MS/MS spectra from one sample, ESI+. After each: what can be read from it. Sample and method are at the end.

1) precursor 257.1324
72.081 2.97
86.097 78.27 [C5H12N+]
100.112 64.40 [C6H14N+]
114.078 6.51
126.078 17.21
156.012 2.54
164.074 5.97 [C6H14NO2S+ loss of C6H7N]
169.084 4.97
198.111 6.31
257.132 100.00 [C12H21N2O2S+ precursor]
Assignment: Ion C12H21N2O2S+, likely [M+H]+ of C12H20N2O2S; structure open. Likely class: Benzene and substituted derivatives. Observed at 9.7 min.
Chance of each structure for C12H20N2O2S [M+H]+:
4-[2-(diethylamino)ethylsulfonyl]aniline, CCN(CC)CCS(=O)(=O)c1ccc(N)cc1: 0.34
2-[2-(diethylamino)ethylsulfonyl]aniline, CCN(CC)CCS(=O)(=O)c1ccccc1N: 0.04
something else: 0.62

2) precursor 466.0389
103.039 8.11 [C4H7O3+]
108.045 38.96 [C6H6NO+]
156.013 4.96
158.049 7.03
159.056 6.03 [C9H7N2O+]
170.048 100.00
171.055 19.09 [C10H7N2O+]
233.096 8.41
249.090 7.36
260.083 5.95 [C16H10N3O+]
261.090 13.53 [C16H11N3O+•]
264.077 6.77 [C15H10N3O2+]
313.102 3.91
328.075 17.87 [C16H14N3O3S+]
343.063 5.96
372.065 13.00
387.152 4.07
400.061 10.33 [C18H14N3O6S+ loss of H2O2S]
449.191 5.78
Assignment: Ion C18H16N3O8S2+, likely [M+H]+ of C18H15N3O8S2; structure open. Likely class: Naphthalenes. Observed at 7.5 min.

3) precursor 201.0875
56.050 5.54 [C3H6N+]
57.034 11.87 [C3H5O+]
70.029 10.64 [C3H4NO+]
73.029 35.57 [C3H5O2+]
81.070 9.43 [C6H9+]
83.061 41.48 [C4H7N2+]
87.044 7.81 [C4H7O2+]
93.058 11.70 [C6H7N+•]
94.066 20.45 [C6H8N+]
95.050 6.22 [C6H7O+]
95.086 15.34 [C7H11+]
99.056 15.39 [C4H7N2O+]
100.039 4.80 [C4H6NO2+]
101.060 15.26 [C5H9O2+]
109.065 4.99 [C7H9O+ loss of CH4N2O3]
109.101 5.15
114.055 100.00 [C5H8NO2+ loss of C3H5NO2]
123.081 13.29
127.051 16.77 [C5H7N2O2+ loss of C3H6O2]
128.035 6.55 [C5H6NO3+ loss of C3H7NO]
129.066 10.97 [C5H9N2O2+ loss of C3H4O2]
137.097 8.92
141.056 5.87 [C7H9O3+ loss of CH4N2O]
141.092 12.30
151.076 5.25
158.081 5.82 [C7H12NO3+ loss of HNCO]
165.091 10.19
201.088 5.82 [C8H13N2O4+ precursor]
Assignment: Ion formula C8H13N2O4+; adduct and structure open. Observed at 7.3 min.

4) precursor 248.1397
94.029 100.00 [C5H4NO+]
126.078 12.81
155.118 98.34 [C8H15N2O+ loss of C5H3NO]
181.098 16.24 [C9H13N2O2+ loss of C4H5N]
202.086 4.39 [C12H12NO2+ loss of CH6N2]
220.133 5.83
230.082 8.72
Assignment: Ion C13H18N3O2+, likely [M+H]+ of C13H17N3O2; structure open. Observed at 9.9 min.

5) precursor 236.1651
57.034 5.65 [C3H5O+]
58.065 3.22
91.055 100.00 [C7H7+]
101.060 9.20 [C5H9O2+]
136.113 5.61 [C9H14N+]
144.102 33.81 [C7H14NO2+ loss of C7H8]
159.066 35.42
236.165 59.72 [C14H22NO2+ precursor]
Assignment: Ion formula C14H22NO2+; adduct and structure open. Observed at 7.0 min.
Chance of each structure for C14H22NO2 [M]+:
C[N+](C)(CCCCC(=O)O)Cc1ccccc1 (in silico): 0.17
something else: 0.83

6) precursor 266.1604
59.050 100.00 [C3H7O+]
75.044 28.42 [C3H7O2+]
89.060 3.58
97.065 7.79 [C6H9O+]
115.076 30.91 [C6H11O2+]
117.055 79.10 [C5H9O3+]
133.086 5.42 [C6H13O3+]
135.081 4.80 [C9H11O+]
Assignment: Ion C11H24NO6+, likely [M+NH4]+ of C11H20O6; structure open. Observed at 7.9 min.

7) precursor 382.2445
59.050 100.00 [C3H7O+]
60.053 9.94
61.054 5.17
72.081 4.60
73.029 5.00 [C3H5O2+]
89.060 3.24
103.039 5.67 [C4H7O3+]
103.076 14.15 [C5H11O2+]
114.078 6.29
115.076 5.28 [C6H11O2+]
116.079 3.42
117.055 70.95 [C5H9O3+]
118.058 20.46
119.059 14.94
126.078 16.92
131.071 28.47 [C6H11O3+]
198.111 3.50
Assignment: Ion C17H36NO8+, likely [M+NH4]+ of C17H32O8; structure open. Observed at 11.1 min.

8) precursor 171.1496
55.055 3.31 [C4H7+]
69.070 6.54 [C5H9+]
72.045 46.58 [C3H6NO+ loss of C6H13N]
83.086 14.33 [C6H11+ loss of C3H8N2O]
86.072 10.67
89.071 74.95 [C3H9N2O+ loss of C6H10]
93.070 3.83 [C7H9+ loss of C2H10N2O]
97.065 6.12 [C6H9O+ loss of C3H10N2]
111.044 2.56
111.081 4.57 [C7H11O+ loss of C2H8N2]
112.087 19.79
125.096 3.66 [C8H13O+ loss of CH6N2]
153.091 3.38
154.109 19.71
171.149 100.00 [C9H19N2O+ precursor]
Assignment: Ion C9H19N2O+, likely [M+H]+ of C9H18N2O; structure open. Observed at 13.6 min.

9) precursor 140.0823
56.050 16.83 [C3H6N+ loss of C3H4N2O]
68.050 4.97 [C4H6N+ loss of C2H4N2O]
70.053 3.50
70.065 22.53 [C4H8N+ loss of C2H2N2O]
72.081 12.61 [C4H10N+ loss of C2N2O]
81.045 3.10
85.076 100.00 [C4H9N2+ loss of C2HNO]
86.035 4.66
86.060 6.84 [C4H8NO+ loss of C2H2N2]
96.081 23.02
96.089 6.74
97.065 3.90
99.081 3.13
100.025 4.79
100.076 8.78 [C5H10NO+ loss of CN2]
105.003 4.26
110.060 4.68
110.096 3.56
113.096 8.53
114.092 7.44
124.076 9.99
124.085 4.75
126.078 3.12
128.019 8.68
Assignment: Ion formula C6H10N3O+; adduct and structure open. Observed at 7.5 min.

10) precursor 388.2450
57.070 4.28 [C4H9+]
71.086 8.09 [C5H11+]
72.081 100.00 [C4H10N+]
88.040 5.52 [C3H6NO2+]
89.060 4.61 [C4H9O2+]
90.092 7.47 [C4H12NO+]
101.060 12.10 [C5H9O2+]
111.045 18.98 [C6H7O2+]
129.055 20.41 [C6H9O3+]
147.066 10.71 [C6H11O4+]
224.166 10.85 [C13H22NO2+]
309.181 21.17 [C16H25N2O4+ loss of C2H9NO2]
343.186 3.04
Assignment: Best formula C18H33N3O6 as [M+H]+; not identified further. Observed at 11.6 min.

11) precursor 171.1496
55.055 4.26 [C4H7+]
69.070 6.86 [C5H9+]
72.045 44.56 [C3H6NO+ loss of C6H13N]
83.086 14.88 [C6H11+ loss of C3H8N2O]
86.071 12.01
89.071 73.83 [C3H9N2O+ loss of C6H10]
93.070 3.91 [C7H9+ loss of C2H10N2O]
95.086 3.26 [C7H11+ loss of C2H8N2O]
97.065 8.28 [C6H9O+ loss of C3H10N2]
107.086 3.58 [C8H11+ loss of CH8N2O]
111.044 2.81
111.081 6.62 [C7H11O+ loss of C2H8N2]
112.087 17.68
126.077 3.49
139.076 2.25
154.109 19.52
171.149 100.00 [C9H19N2O+ precursor]
Assignment: Ion C9H19N2O+, likely [M+H]+ of C9H18N2O; structure open. Observed at 13.2 min.

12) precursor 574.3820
56.905 3.45
59.049 8.69 [C3H7O+]
65.084 3.92
87.044 10.45 [C4H7O2+]
89.060 11.96 [C4H9O2+]
103.039 100.00 [C4H7O3+]
133.066 5.80 [C9H9O+]
133.087 5.11 [C6H13O3+]
163.097 8.14 [C7H15O4+]
163.185 5.40
223.908 4.44
227.013 6.21
244.921 4.70
428.759 5.07
Assignment: Ion C26H56NO12+, likely [M+NH4]+ of C26H52O12; structure open. Likely class: Carboxylic acids and derivatives. Observed at 13.4 min.

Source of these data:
MS platform: Q Exactive
Preparation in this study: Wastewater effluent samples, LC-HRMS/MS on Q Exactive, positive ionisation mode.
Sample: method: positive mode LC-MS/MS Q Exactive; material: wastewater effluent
Data set: Retrospective Non-target Analysis to Support Regulatory Water Monitoring of Swiss Wastewater
